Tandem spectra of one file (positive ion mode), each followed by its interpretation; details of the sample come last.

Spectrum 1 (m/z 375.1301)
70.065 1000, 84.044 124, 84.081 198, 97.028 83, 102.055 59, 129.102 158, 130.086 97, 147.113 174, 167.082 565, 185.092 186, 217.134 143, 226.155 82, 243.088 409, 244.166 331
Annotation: Ion C17H19N4O6+, likely [M+H]+ of C17H18N4O6; structure open. Class: Pteridines and derivatives. Estimated probability 0.98. RT 213 s.
Peak formulas, by exact mass: 70.065 C4H8N+; 84.044 C4H6NO+; 84.081 C5H10N+; 97.028 C5H5O2+; 102.055 C4H8NO2+; 129.102 C6H13N2O+; 130.086 C6H12NO2+; 167.082 C8H11N2O2+; 185.092 C8H13N2O3+; 217.134 C13H17N2O+; 243.088 C12H11N4O2+

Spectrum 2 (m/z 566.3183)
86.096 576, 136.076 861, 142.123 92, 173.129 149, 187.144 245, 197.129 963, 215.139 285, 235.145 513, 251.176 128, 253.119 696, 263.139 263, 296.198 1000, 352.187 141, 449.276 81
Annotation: Ion C27H44N5O8+, likely [M+H]+ of C27H43N5O8; structure open. Class: Polypeptides. Estimated probability 1.00. RT 213 s.
Peak formulas, by exact mass: 86.096 C5H12N+; 136.076 C8H10NO+; 142.123 C8H16NO+; 173.129 C8H17N2O2+; 187.144 C9H19N2O2+; 197.129 C10H17N2O2+; 215.139 C10H19N2O3+; 235.145 C13H19N2O2+; 251.176 C14H23N2O2+; 253.119 C12H17N2O4+; 263.139 C14H19N2O3+; 296.198 C15H26N3O3+; 352.187 C17H26N3O5+; 449.276 C23H37N4O5+

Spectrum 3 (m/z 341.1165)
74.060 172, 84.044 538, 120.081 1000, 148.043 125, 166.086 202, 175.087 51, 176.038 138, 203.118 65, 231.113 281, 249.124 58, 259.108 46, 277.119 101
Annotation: Ion C15H21N2O5S+, likely [M+H]+ of C15H20N2O5S; structure open. Class: Carboxylic acids and derivatives. Estimated probability 0.99. RT 214 s.
Possible structures for C15H20N2O5S [M+H]+ (probability): CS(=O)CCC(NC=O)C(=O)NC(Cc1ccccc1)C(=O)O (in silico) 0.21; other 0.79
Peak formulas, by exact mass: 74.060 C3H8NO+; 84.044 C4H6NO+; 120.081 C8H10N+; 148.043 C5H10NO2S+; 166.086 C9H12NO2+; 175.087 C10H11N2O+; 176.038 C6H10NO3S+; 203.118 C12H15N2O+; 231.113 C13H15N2O2+; 249.124 C13H17N2O3+; 259.108 C14H15N2O3+; 277.119 C14H17N2O4+

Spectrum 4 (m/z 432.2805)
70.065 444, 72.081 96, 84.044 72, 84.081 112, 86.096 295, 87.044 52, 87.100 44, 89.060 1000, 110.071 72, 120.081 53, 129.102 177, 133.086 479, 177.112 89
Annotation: The ion is C18H42NO10+. Class: Organooxygen compounds. Estimated probability 1.00. RT 214 s.
Peak formulas, by exact mass: 87.044 C4H7O2+; 89.060 C4H9O2+; 177.112 C8H17O4+

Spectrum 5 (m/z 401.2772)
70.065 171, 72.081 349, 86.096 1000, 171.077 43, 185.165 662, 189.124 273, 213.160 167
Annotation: Ion C19H37N4O5+, likely [M+H]+ of C19H36N4O5; structure open. Class: Polypeptides. Estimated probability 0.99. RT 214 s.
Peak formulas, by exact mass: 70.065 C4H8N+; 72.081 C4H10N+; 86.096 C5H12N+; 171.077 C7H11N2O3+; 185.165 C10H21N2O+; 189.124 C8H17N2O3+; 213.160 C11H21N2O2+

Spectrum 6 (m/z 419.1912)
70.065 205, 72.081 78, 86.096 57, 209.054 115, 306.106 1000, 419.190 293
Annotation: Ion C18H28N4NaO6+, likely [M+Na]+ of C18H28N4O6; structure open. Class: Polypeptides. Estimated probability 0.98. RT 215 s.
Possible structures for C18H28N4O6 [M+Na]+ (probability): CCC(C)C(NC(=O)C1CCCN1C(=O)CNC(=O)C1CCC(=O)N1)C(=O)O (in silico) 0.10; CC(C)CC(NC(=O)C1CCCN1C(=O)CNC(=O)C1CCC(=O)N1)C(=O)O (in silico) 0.04; other 0.86
Peak formulas, by exact mass: 70.065 C4H8N+; 72.081 C4H10N+; 86.096 C5H12N+; 209.054 C7H10N2NaO4+; 306.106 C12H17N3NaO5+; 419.190 C18H28N4NaO6+ precursor

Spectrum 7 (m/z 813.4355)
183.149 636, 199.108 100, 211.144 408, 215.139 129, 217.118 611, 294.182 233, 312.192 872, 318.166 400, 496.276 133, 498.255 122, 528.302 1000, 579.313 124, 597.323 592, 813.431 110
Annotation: Ion C36H61N8O13+, likely [M+H]+ of C36H60N8O13; structure open. Estimated probability 0.95. RT 215 s.
Peak formulas, by exact mass: 183.149 C10H19N2O+; 199.108 C9H15N2O3+; 211.144 C11H19N2O2+; 215.139 C10H19N2O3+; 217.118 C9H17N2O4+; 294.182 C15H24N3O3+; 318.166 C13H24N3O6+; 813.431 C36H61N8O13+ precursor

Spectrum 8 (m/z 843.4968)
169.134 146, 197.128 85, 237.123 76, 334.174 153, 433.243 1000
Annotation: Ion C40H68N8NaO10+, likely [2M+Na]+ of C20H34N4O5; structure open. Another ion of the same compound would help confirm this. Estimated probability 0.92. RT 218 s.
Peak formulas, by exact mass: 169.134 C9H17N2O+; 197.128 C10H17N2O2+; 237.123 C12H17N2O3+

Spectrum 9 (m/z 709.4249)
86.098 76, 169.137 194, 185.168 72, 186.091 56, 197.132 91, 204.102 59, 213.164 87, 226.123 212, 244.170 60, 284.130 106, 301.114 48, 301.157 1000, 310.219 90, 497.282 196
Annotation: Ion C33H57N8O9+, likely [M+H]+ of C33H56N8O9; structure open. Class: Polypeptides. Estimated probability 0.92. RT 221 s.
Peak formulas, by exact mass: 186.091 C12H12NO+; 197.132 C15H17+; 204.102 C12H14NO2+; 213.164 C16H21+; 226.123 C15H16NO+; 244.170 C16H22NO+; 284.130 C20H16N2+•; 301.114 C11H17N4O6+; 310.219 C10H28N7O4+; 497.282 C21H37N8O6+

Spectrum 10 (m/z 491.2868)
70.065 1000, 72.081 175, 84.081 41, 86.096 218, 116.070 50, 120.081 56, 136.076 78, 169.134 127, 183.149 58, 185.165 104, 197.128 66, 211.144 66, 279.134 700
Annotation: Ion C25H39N4O6+, likely [M+H]+ of C25H38N4O6; structure open. Estimated probability 0.96. RT 222 s.
Possible structures for C25H38N4O6 [M+H]+ (probability): CCC(C)C(N)C(=O)NC(C(=O)N1CCCC1C(=O)NC(Cc1ccc(O)cc1)C(=O)O)C(C)C (in silico) 0.08; CCC(C)C(NC(=O)C(N)C(C)C)C(=O)N1CCCC1C(=O)NC(Cc1ccc(O)cc1)C(=O)O (in silico) 0.03; other 0.89
Peak formulas, by exact mass: 70.065 C4H8N+; 72.081 C4H10N+; 84.081 C5H10N+; 86.096 C5H12N+; 116.070 C5H10NO2+; 120.081 C8H10N+; 136.076 C8H10NO+; 169.134 C9H17N2O+; 183.149 C10H19N2O+; 185.165 C10H21N2O+; 197.128 C10H17N2O2+; 211.144 C11H19N2O2+; 279.134 C14H19N2O4+

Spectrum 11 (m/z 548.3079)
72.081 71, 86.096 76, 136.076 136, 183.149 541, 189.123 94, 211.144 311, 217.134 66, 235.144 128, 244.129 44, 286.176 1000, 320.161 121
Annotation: Ion C27H42N5O7+, likely [M+H]+ of C27H41N5O7; structure open. Class: Polypeptides. Estimated probability 0.99. RT 222 s.
Possible structures for C27H41N5O7 [M+H]+ (probability): CC(C)CC(NC(=O)C1CCCN1C(=O)C(NC(=O)C(N)Cc1ccc(O)cc1)C(C)C)C(=O)NCC(=O)O (in silico) 0.06; CCC(C)C(NC(=O)C1CCCN1C(=O)C(NC(=O)C(N)Cc1ccc(O)cc1)C(C)C)C(=O)NCC(=O)O (in silico) 0.05; other 0.89
Peak formulas, by exact mass: 72.081 C4H10N+; 86.096 C5H12N+; 136.076 C8H10NO+; 183.149 C10H19N2O+; 189.123 C8H17N2O3+; 211.144 C11H19N2O2+; 217.134 C13H17N2O+; 235.144 C13H19N2O2+; 244.129 C10H18N3O4+; 286.176 C13H24N3O4+; 320.161 C16H22N3O4+

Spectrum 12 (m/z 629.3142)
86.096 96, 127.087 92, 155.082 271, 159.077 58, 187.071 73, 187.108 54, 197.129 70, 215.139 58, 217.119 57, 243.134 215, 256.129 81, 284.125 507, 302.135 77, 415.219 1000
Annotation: Ion C27H45N6O11+, likely [M+H]+ of C27H44N6O11; structure open. Estimated probability 0.93. RT 223 s.
Peak formulas, by exact mass: 86.096 C5H12N+; 127.087 C6H11N2O+; 155.082 C7H11N2O2+; 159.077 C6H11N2O3+; 187.071 C7H11N2O4+; 187.108 C8H15N2O3+; 197.129 C10H17N2O2+; 215.139 C10H19N2O3+; 217.119 C9H17N2O4+; 243.134 C11H19N2O4+; 256.129 C11H18N3O4+; 284.125 C12H18N3O5+; 302.135 C12H20N3O6+

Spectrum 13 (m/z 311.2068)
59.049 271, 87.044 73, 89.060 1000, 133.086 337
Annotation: Ion C14H31O7+, likely [M+H]+ of C14H30O7; structure open. Class: Organooxygen compounds. Estimated probability 0.99. RT 224 s.
Possible structures for C14H30O7 [M+H]+ (probability): CC(O)COC(C)COCCOCCOCCOCCO (in silico) 0.08; CC(CO)OCC(C)OCCOCCOCCOCCO (in silico) 0.07; CC(O)COCCOCCOCCOCCOCC(C)O (in silico) 0.03; other 0.82
Peak formulas, by exact mass: 59.049 C3H7O+; 87.044 C4H7O2+; 89.060 C4H9O2+

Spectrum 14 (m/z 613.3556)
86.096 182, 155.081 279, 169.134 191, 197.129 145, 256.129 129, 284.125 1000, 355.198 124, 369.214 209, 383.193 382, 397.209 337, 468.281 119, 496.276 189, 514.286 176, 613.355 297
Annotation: Ion C28H49N6O9+, likely [M+H]+ of C28H48N6O9; structure open. Estimated probability 0.92. RT 227 s.
Peak formulas, by exact mass: 86.096 C5H12N+; 155.081 C7H11N2O2+; 169.134 C9H17N2O+; 197.129 C10H17N2O2+; 256.129 C11H18N3O4+; 284.125 C12H18N3O5+; 383.193 C17H27N4O6+; 397.209 C18H29N4O6+; 468.281 C22H38N5O6+; 496.276 C23H38N5O7+; 514.286 C23H40N5O8+; 613.355 C28H49N6O9+ precursor

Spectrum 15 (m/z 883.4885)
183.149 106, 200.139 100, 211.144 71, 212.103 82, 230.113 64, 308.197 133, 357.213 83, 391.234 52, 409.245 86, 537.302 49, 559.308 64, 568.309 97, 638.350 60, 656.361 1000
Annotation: Ion C39H67N10O13+, likely [M+H]+ of C39H66N10O13; structure open. Class: Polypeptides. Estimated probability 0.93. RT 229 s.
Peak formulas, by exact mass: 183.149 C10H19N2O+; 200.139 C9H18N3O2+; 211.144 C11H19N2O2+; 212.103 C9H14N3O3+; 230.113 C9H16N3O4+; 308.197 C16H26N3O3+; 656.361 C29H50N7O10+

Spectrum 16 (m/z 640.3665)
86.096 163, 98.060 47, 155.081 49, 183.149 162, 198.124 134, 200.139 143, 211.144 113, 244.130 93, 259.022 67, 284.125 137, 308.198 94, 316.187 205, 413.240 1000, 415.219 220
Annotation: Ion C29H50N7O9+, likely [M+H]+ of C29H49N7O9; structure open. Class: Polypeptides. Estimated probability 0.96. RT 229 s.
Peak formulas, by exact mass: 86.096 C5H12N+; 98.060 C5H8NO+; 155.081 C7H11N2O2+; 183.149 C10H19N2O+; 198.124 C9H16N3O2+; 200.139 C9H18N3O2+; 211.144 C11H19N2O2+; 308.198 C16H26N3O3+; 413.240 C19H33N4O6+; 415.219 C18H31N4O7+

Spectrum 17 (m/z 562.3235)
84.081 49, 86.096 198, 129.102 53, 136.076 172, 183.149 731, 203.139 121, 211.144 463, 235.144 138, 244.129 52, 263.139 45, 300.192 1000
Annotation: Ion C26H45N5NaO7+, likely [M+Na]+ of C26H45N5O7; structure open. Class: Polypeptides. Another ion of the same compound would help confirm this. Estimated probability 0.91. RT 233 s.
Peak formulas, by exact mass: 84.081 C5H10N+; 86.096 C5H12N+; 129.102 C6H13N2O+; 136.076 C8H10NO+; 183.149 C10H19N2O+; 203.139 C9H19N2O3+; 211.144 C11H19N2O2+; 235.144 C13H19N2O2+; 244.129 C10H18N3O4+; 263.139 C14H19N2O3+; 300.192 C14H26N3O4+

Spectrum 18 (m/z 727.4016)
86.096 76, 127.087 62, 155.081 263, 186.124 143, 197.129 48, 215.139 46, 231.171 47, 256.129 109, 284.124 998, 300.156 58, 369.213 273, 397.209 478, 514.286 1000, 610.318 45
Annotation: Ion C32H55N8O11+, likely [M+H]+ of C32H54N8O11; structure open. Class: Carboxylic acids and derivatives. Estimated probability 0.95. RT 234 s.
Possible structures for C32H54N8O11 [M+H]+ (probability): CCC(C)C(NC(=O)C(CCC(=O)O)NC(=O)CNC(=O)C1CCCN1C(=O)C(NC(=O)C(N)CC(N)=O)C(C)C)C(=O)NC(C(=O)O)C(C)C (in silico) 0.08; CC(C)CC(NC(=O)C(CCC(=O)O)NC(=O)CNC(=O)C1CCCN1C(=O)C(NC(=O)C(N)CC(N)=O)C(C)C)C(=O)NC(C(=O)O)C(C)C (in silico) 0.03; other 0.89
Peak formulas, by exact mass: 86.096 C5H12N+; 127.087 C6H11N2O+; 155.081 C7H11N2O2+; 186.124 C8H16N3O2+; 197.129 C10H17N2O2+; 215.139 C10H19N2O3+; 231.171 C11H23N2O3+; 256.129 C11H18N3O4+; 610.318 C27H44N7O9+

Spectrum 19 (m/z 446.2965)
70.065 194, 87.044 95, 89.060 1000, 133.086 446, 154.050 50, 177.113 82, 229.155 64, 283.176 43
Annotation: Ion C19H44NO10+, likely [M+NH4]+ of C19H40O10; structure open. Class: Organooxygen compounds. Estimated probability 0.97. RT 238 s.
Possible structures for C19H40O10 [M+NH4]+ (probability): nonaethylene glycol monomethyl ether, COCCOCCOCCOCCOCCOCCOCCOCCOCCO 0.30; OCCOCCOCCCOCCOCCOCCOCCOCCOCCO (in silico) 0.03; other 0.67
Peak formulas, by exact mass: 87.044 C4H7O2+; 89.060 C4H9O2+; 154.050 C7H8NO3+; 177.113 C8H17O4+; 283.176 C12H27O7+

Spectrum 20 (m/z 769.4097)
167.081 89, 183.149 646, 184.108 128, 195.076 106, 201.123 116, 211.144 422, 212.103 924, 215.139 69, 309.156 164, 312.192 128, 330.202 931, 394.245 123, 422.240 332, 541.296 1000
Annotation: Ion C34H57N8O12+, likely [M+H]+ of C34H56N8O12; structure open. Estimated probability 0.98. RT 240 s.
Peak formulas, by exact mass: 167.081 C8H11N2O2+; 183.149 C10H19N2O+; 184.108 C8H14N3O2+; 195.076 C9H11N2O3+; 201.123 C9H17N2O3+; 211.144 C11H19N2O2+; 212.103 C9H14N3O3+; 215.139 C10H19N2O3+; 312.192 C15H26N3O4+; 330.202 C15H28N3O5+

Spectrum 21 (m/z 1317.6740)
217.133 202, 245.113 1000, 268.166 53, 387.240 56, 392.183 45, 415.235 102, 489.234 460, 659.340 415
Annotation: The ion is C64H93N12O18+. Estimated probability 0.93. RT 240 s.
Possible structures for C32H46N6O9 [2M+H]+ (probability): CC(NC(=O)C(N)C(C)C)C(=O)N1CCCC1C(=O)NC(Cc1ccccc1)C(=O)N1CCCC1C(=O)NC(CCC(=O)O)C(=O)O 0.30; other 0.70
Peak formulas, by exact mass: 217.133 C13H17N2O+; 245.113 C10H17N2O5+; 268.166 C13H22N3O3+; 387.240 C21H31N4O3+

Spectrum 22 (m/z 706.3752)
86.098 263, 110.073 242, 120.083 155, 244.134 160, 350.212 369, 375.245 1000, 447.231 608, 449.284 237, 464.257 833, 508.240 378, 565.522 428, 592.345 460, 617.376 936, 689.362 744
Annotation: Ion C31H53N7NaO10+, likely [M+Na]+ of C31H53N7O10; structure open. Class: Carboxylic acids and derivatives. Another ion of the same compound would help confirm this. Estimated probability 0.91. RT 241 s.
Peak formulas, by exact mass: 244.134 C15H18NO2+; 617.376 C29H53N4O10+

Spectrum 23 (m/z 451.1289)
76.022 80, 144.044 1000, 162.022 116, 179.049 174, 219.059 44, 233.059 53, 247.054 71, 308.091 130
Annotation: Ion C19H23N4O7S+, likely [M+H]+ of C19H22N4O7S; structure open. Class: Carboxylic acids and derivatives. Estimated probability 0.98. RT 241 s.
Possible structures for C19H22N4O7S [M+H]+ (probability): NC(CCC(=O)NC(CSC(=O)c1c[nH]c2ccccc12)C(=O)NCC(=O)O)C(=O)O (in silico) 0.12; O=C(O)CNC(=O)C(CS)NC(=O)CCC(NC(=O)c1c[nH]c2ccccc12)C(=O)O (in silico) 0.08; other 0.80
Peak formulas, by exact mass: 76.022 C2H6NS+; 144.044 C9H6NO+; 162.022 C5H8NO3S+; 219.059 C11H11N2OS+; 247.054 C12H11N2O2S+

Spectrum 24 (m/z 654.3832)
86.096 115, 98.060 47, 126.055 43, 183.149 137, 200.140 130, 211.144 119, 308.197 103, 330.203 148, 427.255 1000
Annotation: Ion C30H52N7O9+, likely [M+H]+ of C30H51N7O9; structure open. Class: Polypeptides. Estimated probability 0.91. RT 241 s.
Possible structures for C30H51N7O9 [M+H]+ (probability): CCC(C)C(NC(=O)C(N)CC(N)=O)C(=O)N1CCCC1C(=O)N1CCCC1C(=O)NC(CC(C)C)C(=O)NC(C(=O)O)C(C)O 0.52; CC(C)CC(NC(=O)C1CCCN1C(=O)C1CCCN1C(=O)C(CC(C)C)NC(=O)C(N)CC(N)=O)C(=O)NC(C(=O)O)C(C)O 0.06; CCC(C)C(NC(=O)C1CCCN1C(=O)C1CCCN1C(=O)C(NC(=O)C(N)CC(N)=O)C(C)CC)C(=O)NC(C(=O)O)C(C)O (in silico) 0.03; other 0.39
Peak formulas, by exact mass: 86.096 C5H12N+; 98.060 C5H8NO+; 126.055 C6H8NO2+; 183.149 C10H19N2O+; 200.140 C9H18N3O2+; 211.144 C11H19N2O2+; 308.197 C16H26N3O3+; 427.255 C20H35N4O6+

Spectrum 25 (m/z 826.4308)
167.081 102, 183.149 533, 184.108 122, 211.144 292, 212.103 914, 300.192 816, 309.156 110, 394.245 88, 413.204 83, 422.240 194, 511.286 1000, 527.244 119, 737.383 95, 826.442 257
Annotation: Ion C36H60N9O13+, likely [M+H]+ of C36H59N9O13; structure open. Estimated probability 0.95. RT 245 s.
Peak formulas, by exact mass: 167.081 C8H11N2O2+; 183.149 C10H19N2O+; 184.108 C8H14N3O2+; 211.144 C11H19N2O2+; 212.103 C9H14N3O3+; 737.383 C33H53N8O11+

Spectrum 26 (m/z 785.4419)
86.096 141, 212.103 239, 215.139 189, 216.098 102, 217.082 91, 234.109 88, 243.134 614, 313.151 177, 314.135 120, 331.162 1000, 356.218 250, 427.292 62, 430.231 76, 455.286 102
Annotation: Ion C35H61N8O12+, likely [M+H]+ of C35H60N8O12; structure open. Estimated probability 0.95. RT 245 s.
Peak formulas, by exact mass: 86.096 C5H12N+; 212.103 C9H14N3O3+; 215.139 C10H19N2O3+; 216.098 C8H14N3O4+; 430.231 C18H32N5O7+

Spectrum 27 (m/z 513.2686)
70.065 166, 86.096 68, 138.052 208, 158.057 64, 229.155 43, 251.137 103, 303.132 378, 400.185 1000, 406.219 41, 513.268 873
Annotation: Ion C25H38N4NaO6+, likely [M+Na]+ of C25H38N4O6; structure open. Class: Carboxylic acids and derivatives. Estimated probability 0.98. RT 246 s.
Possible structures for C25H38N4O6 [M+Na]+ (probability): tyrosyl-l-valyl-l-prolyl-l-leucine, CC(C)CC(NC(=O)C1CCCN1C(=O)C(NC(=O)C(N)Cc1ccc(O)cc1)C(C)C)C(=O)O 0.20; CCC(C)C(NC(=O)C1CCCN1C(=O)C(NC(=O)C(N)Cc1ccc(O)cc1)C(C)C)C(=O)O (in silico) 0.03; other 0.77
Peak formulas, by exact mass: 70.065 C4H8N+; 86.096 C5H12N+; 138.052 C5H9NNaO2+; 158.057 C8H9NNaO+; 229.155 C11H21N2O3+; 251.137 C11H20N2NaO3+; 303.132 C14H20N2NaO4+; 400.185 C19H27N3NaO5+; 513.268 C25H38N4NaO6+ precursor

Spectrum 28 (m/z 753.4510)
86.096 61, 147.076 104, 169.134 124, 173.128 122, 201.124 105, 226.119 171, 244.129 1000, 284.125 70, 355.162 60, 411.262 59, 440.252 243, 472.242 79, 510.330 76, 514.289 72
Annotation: Ion C35H61N8O10+, likely [M+H]+ of C35H60N8O10; structure open. Class: Polypeptides. Estimated probability 0.92. RT 250 s.
Peak formulas, by exact mass: 86.096 C5H12N+; 147.076 C5H11N2O3+; 169.134 C9H17N2O+; 173.128 C8H17N2O2+; 201.124 C9H17N2O3+; 226.119 C10H16N3O3+; 244.129 C10H18N3O4+; 440.252 C20H34N5O6+; 472.242 C20H34N5O8+; 510.330 C25H44N5O6+; 514.289 C23H40N5O8+

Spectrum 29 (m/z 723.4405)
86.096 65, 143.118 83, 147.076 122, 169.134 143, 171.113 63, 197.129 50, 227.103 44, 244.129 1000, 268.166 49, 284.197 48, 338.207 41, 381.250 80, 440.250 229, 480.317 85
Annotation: Ion C34H59N8O9+, likely [M+H]+ of C34H58N8O9; structure open. Estimated probability 0.95. RT 251 s.
Peak formulas, by exact mass: 86.096 C5H12N+; 143.118 C7H15N2O+; 147.076 C5H11N2O3+; 169.134 C9H17N2O+; 171.113 C8H15N2O2+; 197.129 C10H17N2O2+; 227.103 C10H15N2O4+; 244.129 C10H18N3O4+; 268.166 C13H22N3O3+; 284.197 C14H26N3O3+; 338.207 C17H28N3O4+; 440.250 C20H34N5O6+

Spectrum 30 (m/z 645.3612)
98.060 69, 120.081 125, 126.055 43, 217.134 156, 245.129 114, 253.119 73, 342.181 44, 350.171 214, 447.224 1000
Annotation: Ion C32H49N6O8+, likely [M+H]+ of C32H48N6O8; structure open. Class: Polypeptides. Estimated probability 0.98. RT 252 s.
Possible structures for C32H48N6O8 [M+H]+ (probability): CC(C)C(N)C(=O)NC(C(=O)N1CCCC1C(=O)N1CCCC1C(=O)NC(Cc1ccccc1)C(=O)NC(CO)C(=O)O)C(C)C (in silico) 0.09; CCC(N)C(=O)NC(C(=O)N1CCCC1C(=O)N1CCCC1C(=O)NC(Cc1ccccc1)C(=O)NC(CO)C(=O)O)C(C)CC (in silico) 0.05; other 0.86
Peak formulas, by exact mass: 98.060 C5H8NO+; 120.081 C8H10N+; 126.055 C6H8NO2+; 217.134 C13H17N2O+; 245.129 C14H17N2O2+; 342.181 C19H24N3O3+; 350.171 C17H24N3O5+; 447.224 C22H31N4O6+

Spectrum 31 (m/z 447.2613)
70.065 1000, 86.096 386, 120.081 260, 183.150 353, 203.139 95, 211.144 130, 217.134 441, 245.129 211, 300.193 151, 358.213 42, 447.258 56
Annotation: Ion C23H35N4O5+, likely [M+H]+ of C23H34N4O5; structure open. Class: Polypeptides. Estimated probability 1.00. RT 253 s.
Possible structures for C23H34N4O5 [M+H]+ (probability): CC(C)CC(NC(=O)C1CCCN1C(=O)C(N)Cc1ccccc1)C(=O)NC(C)C(=O)O (in silico) 0.15; CCC(C)C(NC(=O)C1CCCN1C(=O)C(N)Cc1ccccc1)C(=O)NC(C)C(=O)O (in silico) 0.05; other 0.80
Peak formulas, by exact mass: 70.065 C4H8N+; 86.096 C5H12N+; 120.081 C8H10N+; 183.150 C10H19N2O+; 203.139 C9H19N2O3+; 211.144 C11H19N2O2+; 217.134 C13H17N2O+; 245.129 C14H17N2O2+; 300.193 C14H26N3O4+; 358.213 C20H28N3O3+; 447.258 C23H35N4O5+ precursor

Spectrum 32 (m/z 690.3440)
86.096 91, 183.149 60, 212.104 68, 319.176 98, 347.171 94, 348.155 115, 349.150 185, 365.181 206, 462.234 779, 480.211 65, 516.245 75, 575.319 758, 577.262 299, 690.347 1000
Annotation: Ion C30H49N7NaO10+, likely [M+Na]+ of C30H49N7O10; structure open. Estimated probability 0.96. RT 253 s.
Peak formulas, by exact mass: 86.096 C5H12N+; 183.149 C10H19N2O+; 212.104 C12H15NNaO+; 690.347 C30H49N7NaO10+ precursor

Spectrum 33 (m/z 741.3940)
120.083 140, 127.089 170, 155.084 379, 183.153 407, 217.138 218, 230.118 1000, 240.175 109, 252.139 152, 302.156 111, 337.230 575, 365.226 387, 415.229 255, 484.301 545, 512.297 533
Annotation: Ion C36H53N8O9+, likely [M+H]+ of C36H52N8O9; structure open. Estimated probability 0.97. RT 254 s.
Possible structures for C36H52N8O9 [M+H]+ (probability): CCC(C)C(NC(=O)C1CCCN1C(=O)CNC(=O)C1CCCN1C(=O)C(N)Cc1ccccc1)C(=O)N1CCCC1C(=O)NC(CC(N)=O)C(=O)O 0.48; other 0.52
Peak formulas, by exact mass: 230.118 C14H16NO2+; 240.175 C17H22N+; 252.139 C17H18NO+; 302.156 C9H24N3O8+; 337.230 C11H29N8O4+; 415.229 C17H31N6O6+

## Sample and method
Organism or sample type: Escherichia coli
Instrument: Orbitrap ID-X
Study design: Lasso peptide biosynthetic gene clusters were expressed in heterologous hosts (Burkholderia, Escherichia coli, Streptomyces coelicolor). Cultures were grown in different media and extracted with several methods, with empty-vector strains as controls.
Extract: XAD resin
Method: Orbitrap ID-X LC-MS/MS
Data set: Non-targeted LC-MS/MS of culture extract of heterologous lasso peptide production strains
Tags: Lasso Peptides, Heterologous Production, Natural Products
